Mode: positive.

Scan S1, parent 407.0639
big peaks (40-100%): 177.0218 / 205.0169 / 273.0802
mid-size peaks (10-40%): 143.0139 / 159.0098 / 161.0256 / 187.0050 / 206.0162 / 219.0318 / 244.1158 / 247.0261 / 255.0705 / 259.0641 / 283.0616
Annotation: No confident match or formula. Retention time: 1.3 min.

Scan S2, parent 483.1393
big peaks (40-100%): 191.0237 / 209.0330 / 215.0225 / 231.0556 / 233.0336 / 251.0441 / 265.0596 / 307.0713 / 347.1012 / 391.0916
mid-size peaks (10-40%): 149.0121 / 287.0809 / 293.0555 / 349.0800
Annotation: Unknown. Retention time: 1.3 min.

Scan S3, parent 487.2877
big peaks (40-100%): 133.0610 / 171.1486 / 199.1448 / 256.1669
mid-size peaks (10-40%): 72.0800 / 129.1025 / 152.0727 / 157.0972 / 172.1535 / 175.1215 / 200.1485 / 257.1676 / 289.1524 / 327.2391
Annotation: Ion C21H39N6O7+, likely [M+H]+ of C21H38N6O7; structure open. Retention time: 1.3 min.
Chance of each structure for C21H38N6O7 [M+H]+: 0.15 CC(C)C(N)C(=O)NC(C(=O)NCC(=O)NC(C(=O)NC(CC(N)=O)C(=O)O)C(C)C)C(C)C (in silico); 0.07 CC(C)C(N)C(=O)NCC(=O)NC(C(=O)NC(C(=O)NC(CC(N)=O)C(=O)O)C(C)C)C(C)C (in silico); 0.78 not listed
Peak assignments: 327.2391 = C16H31N4O3+; 199.1448 = C10H19N2O2+; 171.1486 = C9H19N2O+; 157.0972 = C7H13N2O2+; 133.0610 = C4H9N2O3+; 129.1025 = C6H13N2O+; 72.0800 = C4H10N+

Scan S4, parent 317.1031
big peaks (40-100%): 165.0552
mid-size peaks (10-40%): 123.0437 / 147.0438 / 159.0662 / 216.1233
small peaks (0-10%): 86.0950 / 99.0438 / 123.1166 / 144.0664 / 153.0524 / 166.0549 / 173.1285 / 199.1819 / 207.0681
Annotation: Ion C17H17O6+, likely [M+H]+ of C17H16O6; structure open. Retention time: 1.4 min.
Peak assignments: 165.0552 = C9H9O3+; 147.0438 = C9H7O2+; 123.0437 = C7H7O2+; 99.0438 = C5H7O2+

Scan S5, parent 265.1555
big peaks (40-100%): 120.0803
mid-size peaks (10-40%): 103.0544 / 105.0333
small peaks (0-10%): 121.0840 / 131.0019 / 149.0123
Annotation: Ion C14H21N2O3+, likely [M+H]+ of C14H20N2O3; structure open. Retention time: 1.6 min.
Peak assignments: 120.0803 = C8H10N+; 105.0333 = C7H5O+; 103.0544 = C8H7+

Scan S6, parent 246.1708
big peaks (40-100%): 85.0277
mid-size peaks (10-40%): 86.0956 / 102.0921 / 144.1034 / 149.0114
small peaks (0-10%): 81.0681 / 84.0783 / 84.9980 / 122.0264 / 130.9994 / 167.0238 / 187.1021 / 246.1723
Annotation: Composition C12H24NO4+; not identified further. Retention time: 1.7 min.
Peak assignments: 246.1723 = precursor; 102.0921 = C5H12NO+; 86.0956 = C5H12N+; 85.0277 = C4H5O2+

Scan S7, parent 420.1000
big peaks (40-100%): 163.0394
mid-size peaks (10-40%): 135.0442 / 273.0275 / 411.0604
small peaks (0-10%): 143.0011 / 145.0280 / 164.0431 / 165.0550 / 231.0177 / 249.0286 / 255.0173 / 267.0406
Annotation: Not annotated. Retention time: 2.0 min.

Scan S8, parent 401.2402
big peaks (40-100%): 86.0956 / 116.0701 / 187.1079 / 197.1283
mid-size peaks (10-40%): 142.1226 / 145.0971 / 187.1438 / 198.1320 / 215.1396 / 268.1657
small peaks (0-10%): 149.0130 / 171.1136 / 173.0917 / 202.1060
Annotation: Ion C18H33N4O6+, likely [M+H]+ of C18H32N4O6; structure open. Retention time: 2.3 min.
Chance of each structure for C18H32N4O6 [M+H]+: 0.13 CC(C)CC(N)C(=O)NC(C(=O)NC(C)C(=O)N1CCCC1C(=O)O)C(C)O (in silico); 0.06 CCC(C)C(N)C(=O)NC(C(=O)NC(C)C(=O)N1CCCC1C(=O)O)C(C)O (in silico); 0.81 not listed
Peak assignments: 268.1657 = C13H22N3O3+; 215.1396 = C10H19N2O3+; 197.1283 = C10H17N2O2+; 187.1438 = C9H19N2O2+; 187.1079 = C8H15N2O3+; 173.0917 = C7H13N2O3+; 171.1136 = C8H15N2O2+; 145.0971 = C6H13N2O2+; 142.1226 = C8H16NO+; 116.0701 = C5H10NO2+; 86.0956 = C5H12N+

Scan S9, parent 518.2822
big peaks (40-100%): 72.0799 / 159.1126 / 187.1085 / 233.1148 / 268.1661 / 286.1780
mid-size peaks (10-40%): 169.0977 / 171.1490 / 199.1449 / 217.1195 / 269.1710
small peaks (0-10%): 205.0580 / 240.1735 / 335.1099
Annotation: Ion C22H40N5O9+, likely [M+H]+ of C22H39N5O9; structure open. Retention time: 2.3 min.
Chance of each structure for C22H39N5O9 [M+H]+: 0.11 CC(C)C(N)C(=O)NC(CO)C(=O)NC(C(=O)NC(C(=O)NC(CC(=O)O)C(=O)O)C(C)C)C(C)C (in silico); 0.05 CC(C)C(NC(=O)C(N)CO)C(=O)NC(C(=O)NC(C(=O)NC(CC(=O)O)C(=O)O)C(C)C)C(C)C (in silico); 0.84 not listed
Peak assignments: 268.1661 = C13H22N3O3+; 240.1735 = C17H22N+; 233.1148 = C12H15N3O2+•; 199.1449 = C10H19N2O2+; 187.1085 = C8H15N2O3+; 171.1490 = C9H19N2O+; 169.0977 = C8H13N2O2+; 159.1126 = C7H15N2O2+; 72.0799 = C4H10N+

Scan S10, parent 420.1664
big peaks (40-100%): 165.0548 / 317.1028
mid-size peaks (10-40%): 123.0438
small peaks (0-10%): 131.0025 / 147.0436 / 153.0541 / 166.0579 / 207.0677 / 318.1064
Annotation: Composition C21H26NO8+; not identified further. Retention time: 2.4 min.
Peak assignments: 317.1028 = C17H17O6+; 165.0548 = C9H9O3+; 153.0541 = C8H9O3+; 147.0436 = C9H7O2+; 123.0438 = C7H7O2+

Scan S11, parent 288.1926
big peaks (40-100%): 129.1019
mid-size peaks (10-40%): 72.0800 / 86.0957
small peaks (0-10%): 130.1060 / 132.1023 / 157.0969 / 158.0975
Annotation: Ion C13H26N3O4+, likely [M+H]+ of C13H25N3O4; structure open. Retention time: 2.4 min.
Chance of each structure for C13H25N3O4 [M+H]+: 0.32 Gly-Val-Leu, CC(C)CC(NC(=O)C(NC(=O)CN)C(C)C)C(=O)O; 0.07 Gly-Val-Ile, CCC(C)C(NC(=O)C(NC(=O)CN)C(C)C)C(=O)O; 0.61 not listed
Peak assignments: 157.0969 = C7H13N2O2+; 132.1023 = C6H14NO2+; 129.1019 = C6H13N2O+; 86.0957 = C5H12N+; 72.0800 = C4H10N+

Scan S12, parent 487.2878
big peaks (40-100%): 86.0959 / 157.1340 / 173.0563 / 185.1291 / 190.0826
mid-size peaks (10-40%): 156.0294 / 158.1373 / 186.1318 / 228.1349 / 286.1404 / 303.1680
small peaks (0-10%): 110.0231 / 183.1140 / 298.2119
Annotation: Ion C21H39N6O7+, likely [M+H]+ of C21H38N6O7; structure open. Retention time: 2.5 min.
Peak assignments: 298.2119 = C15H28N3O3+; 228.1349 = C10H18N3O3+; 190.0826 = C6H12N3O4+; 185.1291 = C9H17N2O2+; 157.1340 = C8H17N2O+; 110.0231 = C5H4NO2+; 86.0959 = C5H12N+

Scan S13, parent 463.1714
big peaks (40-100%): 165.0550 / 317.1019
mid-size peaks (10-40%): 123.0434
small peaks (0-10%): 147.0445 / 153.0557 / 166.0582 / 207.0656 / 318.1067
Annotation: Unassigned. Retention time: 2.5 min.

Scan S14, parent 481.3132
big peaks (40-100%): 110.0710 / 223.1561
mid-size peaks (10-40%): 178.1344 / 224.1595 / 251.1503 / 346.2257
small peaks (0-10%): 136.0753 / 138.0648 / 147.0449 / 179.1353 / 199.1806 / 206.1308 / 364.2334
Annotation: Ion C23H41N6O5+, likely [M+H]+ of C23H40N6O5; structure open. Retention time: 2.7 min.
Chance of each structure for C23H40N6O5 [M+H]+: 0.06 CC(C)CC(NC(=O)C(N)Cc1cnc[nH]1)C(=O)NC(CC(C)C)C(=O)NC(C(=O)O)C(C)C (in silico); 0.04 CCC(C)C(NC(=O)C(N)Cc1cnc[nH]1)C(=O)NC(CC(C)C)C(=O)NC(C(=O)O)C(C)C (in silico); 0.90 not listed
Peak assignments: 364.2334 = C18H30N5O3+; 346.2257 = C20H30N2O3+•; 251.1503 = C12H19N4O2+; 223.1561 = C13H21NO2+•; 199.1806 = C11H23N2O+; 178.1344 = C10H16N3+; 136.0753 = C8H10NO+; 110.0710 = C5H8N3+

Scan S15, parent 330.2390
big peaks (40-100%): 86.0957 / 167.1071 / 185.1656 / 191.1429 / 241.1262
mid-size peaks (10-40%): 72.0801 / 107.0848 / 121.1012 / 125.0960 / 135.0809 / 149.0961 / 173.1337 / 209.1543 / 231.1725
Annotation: Ion C16H32N3O4+, likely [M+H]+ of C16H31N3O4; structure open. Retention time: 2.8 min.
Chance of each structure for C16H31N3O4 [M+H]+: 0.11 Leu-Val-Val, CC(C)CC(N)C(=O)NC(C(=O)NC(C(=O)O)C(C)C)C(C)C; 0.89 not listed
Peak assignments: 231.1725 = C14H21N3+•; 209.1543 = C13H21O2+; 191.1429 = C13H19O+; 185.1656 = C10H21N2O+; 167.1071 = C10H15O2+; 149.0961 = C10H13O+; 135.0809 = C9H11O+; 125.0960 = C8H13O+; 121.1012 = C9H13+; 107.0848 = C8H11+; 86.0957 = C5H12N+; 72.0801 = C4H10N+

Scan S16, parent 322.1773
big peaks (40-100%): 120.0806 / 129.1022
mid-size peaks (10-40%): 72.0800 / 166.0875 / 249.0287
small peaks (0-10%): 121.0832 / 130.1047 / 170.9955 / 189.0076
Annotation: Ion C16H24N3O4+, likely [M+H]+ of C16H23N3O4; structure open. Retention time: 2.8 min.
Peak assignments: 129.1022 = C6H13N2O+; 120.0806 = C8H10N+; 72.0800 = C4H10N+

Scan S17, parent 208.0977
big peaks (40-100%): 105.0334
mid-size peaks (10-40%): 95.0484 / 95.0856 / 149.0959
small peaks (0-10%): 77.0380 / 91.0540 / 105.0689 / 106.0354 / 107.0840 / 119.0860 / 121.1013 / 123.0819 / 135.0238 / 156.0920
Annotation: Composition C11H14NO3+; not identified further. Retention time: 2.8 min.
Peak assignments: 149.0959 = C10H13O+ (loss of CHNO2); 121.1013 = C9H13+ (loss of C2HNO3); 119.0860 = C9H11+ (loss of C2H3NO3); 105.0689 = C8H9+; 105.0334 = C7H5O+; 95.0856 = C7H11+; 95.0484 = C6H7O+; 91.0540 = C7H7+; 77.0380 = C6H5+

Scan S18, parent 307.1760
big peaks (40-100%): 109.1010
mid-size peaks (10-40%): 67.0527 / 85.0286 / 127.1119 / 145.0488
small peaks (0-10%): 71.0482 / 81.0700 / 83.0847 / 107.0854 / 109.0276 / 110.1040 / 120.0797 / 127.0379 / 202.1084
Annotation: Composition C14H27O7+; not identified further. Retention time: 2.9 min.
Peak assignments: 145.0488 = C6H9O4+; 127.1119 = C8H15O+; 127.0379 = C6H7O3+; 109.1010 = C8H13+; 109.0276 = C6H5O2+; 107.0854 = C8H11+; 85.0286 = C4H5O2+; 83.0847 = C6H11+; 81.0700 = C6H9+; 71.0482 = C4H7O+

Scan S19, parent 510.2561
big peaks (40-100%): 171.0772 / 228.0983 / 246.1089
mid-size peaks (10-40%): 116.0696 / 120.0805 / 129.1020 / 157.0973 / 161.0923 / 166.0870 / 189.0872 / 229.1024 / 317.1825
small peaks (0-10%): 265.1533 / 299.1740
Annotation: Ion C23H36N5O8+, likely [M+H]+ of C23H35N5O8; structure open. Retention time: 2.9 min.
Chance of each structure for C23H35N5O8 [M+H]+: 0.15 CC(C)C(NC(=O)CNC(=O)C(NC(=O)C(N)CO)C(C)O)C(=O)NC(Cc1ccccc1)C(=O)O (in silico); 0.85 not listed
Peak assignments: 317.1825 = C13H25N4O5+; 246.1089 = C9H16N3O5+; 228.0983 = C9H14N3O4+; 189.0872 = C7H13N2O4+; 171.0772 = C7H11N2O3+; 166.0870 = C9H12NO2+; 161.0923 = C6H13N2O3+; 157.0973 = C7H13N2O2+; 129.1020 = C6H13N2O+; 120.0805 = C8H10N+; 116.0696 = C5H10NO2+

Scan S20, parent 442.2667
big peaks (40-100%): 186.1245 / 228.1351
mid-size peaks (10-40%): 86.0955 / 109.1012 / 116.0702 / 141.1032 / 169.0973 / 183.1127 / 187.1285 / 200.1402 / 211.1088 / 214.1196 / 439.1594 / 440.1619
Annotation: Ion C20H36N5O6+, likely [M+H]+ of C20H35N5O6; structure open. Retention time: 3.0 min.
Peak assignments: 183.1127 = C9H15N2O2+; 169.0973 = C8H13N2O2+; 116.0702 = C5H10NO2+; 109.1012 = C8H13+; 86.0955 = C5H12N+

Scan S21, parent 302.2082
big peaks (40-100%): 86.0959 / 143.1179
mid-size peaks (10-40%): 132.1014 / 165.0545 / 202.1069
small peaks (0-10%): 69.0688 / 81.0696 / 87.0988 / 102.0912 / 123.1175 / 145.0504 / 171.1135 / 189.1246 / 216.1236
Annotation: Ion C14H28N3O4+, likely [M+H]+ of C14H27N3O4; structure open. Retention time: 3.0 min.
Peak assignments: 216.1236 = C10H18NO4+ (loss of C4H10N2); 202.1069 = C9H16NO4+; 171.1135 = C8H15N2O2+; 165.0545 = C9H9O3+; 145.0504 = C6H9O4+; 143.1179 = C7H15N2O+; 132.1014 = C6H14NO2+; 123.1175 = C9H15+; 102.0912 = C5H12NO+; 86.0959 = C5H12N+; 81.0696 = C6H9+; 69.0688 = C5H9+

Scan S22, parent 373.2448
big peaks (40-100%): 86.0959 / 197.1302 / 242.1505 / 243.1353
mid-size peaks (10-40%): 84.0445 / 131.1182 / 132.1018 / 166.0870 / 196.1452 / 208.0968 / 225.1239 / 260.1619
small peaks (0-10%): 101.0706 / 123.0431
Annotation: Ion C17H33N4O5+, likely [M+H]+ of C17H32N4O5; structure open. Retention time: 3.0 min.
Peak assignments: 243.1353 = C14H17N3O+•; 242.1505 = C11H20N3O3+; 225.1239 = C11H17N2O3+; 166.0870 = C9H12NO2+; 132.1018 = C6H14NO2+; 131.1182 = C6H15N2O+; 123.0431 = C7H7O2+; 101.0706 = C4H9N2O+; 86.0959 = C5H12N+; 84.0445 = C4H6NO+

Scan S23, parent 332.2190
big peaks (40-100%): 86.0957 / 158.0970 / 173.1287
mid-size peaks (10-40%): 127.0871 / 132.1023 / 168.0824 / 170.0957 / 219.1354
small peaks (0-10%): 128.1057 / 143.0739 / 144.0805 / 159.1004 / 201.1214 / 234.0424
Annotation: Composition C15H30N3O5+; not identified further. Retention time: 3.0 min.
Peak assignments: 219.1354 = C12H17N3O+•; 173.1287 = C8H17N2O2+; 170.0957 = C12H12N+; 158.0970 = C11H12N+; 144.0805 = C10H10N+; 132.1023 = C6H14NO2+; 127.0871 = C6H11N2O+; 86.0957 = C5H12N+

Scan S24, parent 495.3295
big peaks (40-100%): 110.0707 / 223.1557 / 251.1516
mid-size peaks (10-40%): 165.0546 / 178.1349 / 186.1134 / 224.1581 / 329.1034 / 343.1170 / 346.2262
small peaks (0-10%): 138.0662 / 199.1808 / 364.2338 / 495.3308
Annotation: Ion C24H43N6O5+, likely [M+H]+ of C24H42N6O5; structure open. Retention time: 3.1 min.
Peak assignments: 495.3308 = precursor; 364.2338 = C18H30N5O3+; 346.2262 = C23H28N3+; 251.1516 = C14H21NO3+•; 223.1557 = C11H19N4O+; 199.1808 = C11H23N2O+; 178.1349 = C12H18O+•; 165.0546 = C9H9O3+; 138.0662 = C6H8N3O+; 110.0707 = C5H8N3+

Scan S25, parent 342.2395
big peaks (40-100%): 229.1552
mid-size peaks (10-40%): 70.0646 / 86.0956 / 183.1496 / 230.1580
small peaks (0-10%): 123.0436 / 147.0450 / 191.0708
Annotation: diprotin A, CCC(C)C(N)C(=O)N1CCCC1C(=O)NC(C(=O)O)C(C)CC or a close isomer (C17H31N3O4, [M+H]+). Retention time: 3.1 min.
Chance of each structure for C17H31N3O4 [M+H]+: 0.15 diprotin A, CCC(C)C(N)C(=O)N1CCCC1C(=O)NC(C(=O)O)C(C)CC; 0.04 Leu-Pro-Ile, CCC(C)C(NC(=O)C1CCCN1C(=O)C(N)CC(C)C)C(=O)O; 0.04 Ile-Pro-Leu, CCC(C)C(N)C(=O)N1CCCC1C(=O)NC(CC(C)C)C(=O)O; 0.77 not listed
Peak assignments: 229.1552 = C11H21N2O3+; 183.1496 = C10H19N2O+; 123.0436 = C7H7O2+; 86.0956 = C5H12N+; 70.0646 = C4H8N+

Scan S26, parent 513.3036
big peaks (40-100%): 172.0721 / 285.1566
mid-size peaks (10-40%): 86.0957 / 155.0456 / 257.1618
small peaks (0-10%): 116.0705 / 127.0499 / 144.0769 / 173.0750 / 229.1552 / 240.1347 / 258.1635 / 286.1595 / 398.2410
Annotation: Ion C23H41N6O7+, likely [M+H]+ of C23H40N6O7; structure open. Retention time: 3.2 min.
Peak assignments: 240.1347 = C11H18N3O3+; 229.1552 = C11H21N2O3+; 172.0721 = C6H10N3O3+; 155.0456 = C6H7N2O3+; 144.0769 = C5H10N3O2+; 127.0499 = C5H7N2O2+; 116.0705 = C5H10NO2+; 86.0957 = C5H12N+

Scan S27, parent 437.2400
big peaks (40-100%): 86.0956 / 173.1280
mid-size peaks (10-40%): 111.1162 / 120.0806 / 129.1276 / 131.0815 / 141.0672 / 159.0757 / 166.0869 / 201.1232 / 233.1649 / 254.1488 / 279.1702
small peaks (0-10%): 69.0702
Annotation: Ion C21H33N4O6+, likely [M+H]+ of C21H32N4O6; structure open. Class: Polypeptides. Retention time: 3.3 min.
Chance of each structure for C21H32N4O6 [M+H]+: 0.12 CCC(C)C(NC(=O)C(CO)NC(=O)C(C)N)C(=O)NC(Cc1ccccc1)C(=O)O (in silico); 0.03 CC(C)CC(NC(=O)C(CO)NC(=O)C(C)N)C(=O)NC(Cc1ccccc1)C(=O)O (in silico); 0.85 not listed
Peak assignments: 279.1702 = C15H23N2O3+; 254.1488 = C12H20N3O3+; 233.1649 = C14H21N2O+; 201.1232 = C9H17N2O3+; 173.1280 = C8H17N2O2+; 166.0869 = C9H12NO2+; 159.0757 = C6H11N2O3+; 131.0815 = C5H11N2O2+; 129.1276 = C8H17O+; 120.0806 = C8H10N+; 111.1162 = C8H15+; 86.0956 = C5H12N+; 69.0702 = C5H9+

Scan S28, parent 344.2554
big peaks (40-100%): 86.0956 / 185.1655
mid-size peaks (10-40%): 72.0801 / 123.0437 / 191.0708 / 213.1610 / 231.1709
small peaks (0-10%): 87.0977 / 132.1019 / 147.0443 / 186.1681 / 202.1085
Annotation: Ion C17H34N3O4+, likely [M+H]+ of C17H33N3O4; structure open. Retention time: 3.3 min.
Peak assignments: 231.1709 = C11H23N2O3+; 185.1655 = C10H21N2O+; 147.0443 = C9H7O2+; 132.1019 = C6H14NO2+; 123.0437 = C7H7O2+; 86.0956 = C5H12N+; 72.0801 = C4H10N+

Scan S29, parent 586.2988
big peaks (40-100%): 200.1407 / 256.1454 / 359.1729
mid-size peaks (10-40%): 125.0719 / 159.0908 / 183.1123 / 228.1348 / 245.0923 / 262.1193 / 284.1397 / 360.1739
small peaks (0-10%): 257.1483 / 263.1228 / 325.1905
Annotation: Ion C28H40N7O7+, likely [M+H]+ of C28H39N7O7; structure open. Retention time: 3.5 min.
Chance of each structure for C28H39N7O7 [M+H]+: 0.09 CCC(C)C(NC(=O)C(N)CC(N)=O)C(=O)N1CCCC1C(=O)NC(Cc1c[nH]c2ccccc12)C(=O)NCC(=O)O (in silico); 0.04 CC(C)CC(NC(=O)C(N)CC(N)=O)C(=O)N1CCCC1C(=O)NC(Cc1c[nH]c2ccccc12)C(=O)NCC(=O)O (in silico); 0.87 not listed
Peak assignments: 325.1905 = C20H25N2O2+; 284.1397 = C16H18N3O2+; 256.1454 = C17H20O2+•; 245.0923 = C13H13N2O3+; 228.1348 = C10H18N3O3+; 183.1123 = C9H15N2O2+; 159.0908 = C10H11N2+

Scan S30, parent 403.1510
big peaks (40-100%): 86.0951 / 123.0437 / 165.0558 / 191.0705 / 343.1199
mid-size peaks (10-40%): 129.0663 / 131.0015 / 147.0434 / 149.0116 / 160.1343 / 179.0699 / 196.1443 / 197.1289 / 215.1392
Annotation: No confident match or formula. Retention time: 3.9 min.

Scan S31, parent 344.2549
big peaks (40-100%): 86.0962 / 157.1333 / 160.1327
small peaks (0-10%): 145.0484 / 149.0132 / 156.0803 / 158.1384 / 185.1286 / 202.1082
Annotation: Ion C17H34N3O4+, likely [M+H]+ of C17H33N3O4; structure open. Retention time: 4.0 min.
Peak assignments: 185.1286 = C9H17N2O2+; 160.1327 = C8H18NO2+; 157.1333 = C8H17N2O+; 156.0803 = C11H10N+; 86.0962 = C5H12N+

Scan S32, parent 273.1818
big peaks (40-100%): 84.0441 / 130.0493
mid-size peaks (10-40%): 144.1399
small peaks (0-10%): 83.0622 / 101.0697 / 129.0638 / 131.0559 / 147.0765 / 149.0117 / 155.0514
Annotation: Level 2: C13H24N2O4 | [M+H]+ | CCCCCCCC(=O)NC(CCC(N)=O)C(=O)O. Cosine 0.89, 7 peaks. Retention time: 4.0 min.
Peak assignments: 147.0765 = C5H11N2O3+ (piece *NC(CCC(N)=O)C(=O)O); 130.0493 = C5H8NO3+ (piece *C(CCC(N)=O)C(=O)O); 84.0441 = C4H6NO+

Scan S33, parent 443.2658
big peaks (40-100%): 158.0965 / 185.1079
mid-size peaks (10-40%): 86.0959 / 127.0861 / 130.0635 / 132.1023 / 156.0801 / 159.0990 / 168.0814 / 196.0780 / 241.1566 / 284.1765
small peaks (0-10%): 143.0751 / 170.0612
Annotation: Ion C24H35N4O4+, likely [M+H]+ of C24H34N4O4; structure open. Retention time: 4.0 min.
Peak assignments: 241.1566 = C15H19N3+•; 185.1079 = C12H13N2+; 168.0814 = C12H10N+; 158.0965 = C11H12N+; 156.0801 = C11H10N+; 132.1023 = C6H14NO2+; 127.0861 = C6H11N2O+; 86.0959 = C5H12N+

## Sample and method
Species: Malus domestica
MS platform: maXis
Study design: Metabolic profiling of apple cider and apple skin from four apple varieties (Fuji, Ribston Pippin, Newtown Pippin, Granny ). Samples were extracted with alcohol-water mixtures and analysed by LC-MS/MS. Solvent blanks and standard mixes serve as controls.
This injection: method: maXis Impact HD, C18, positive; extract: ethanol-water (9:1); strain: Granny; material: apple cider
Keywords: apple cider
MassIVE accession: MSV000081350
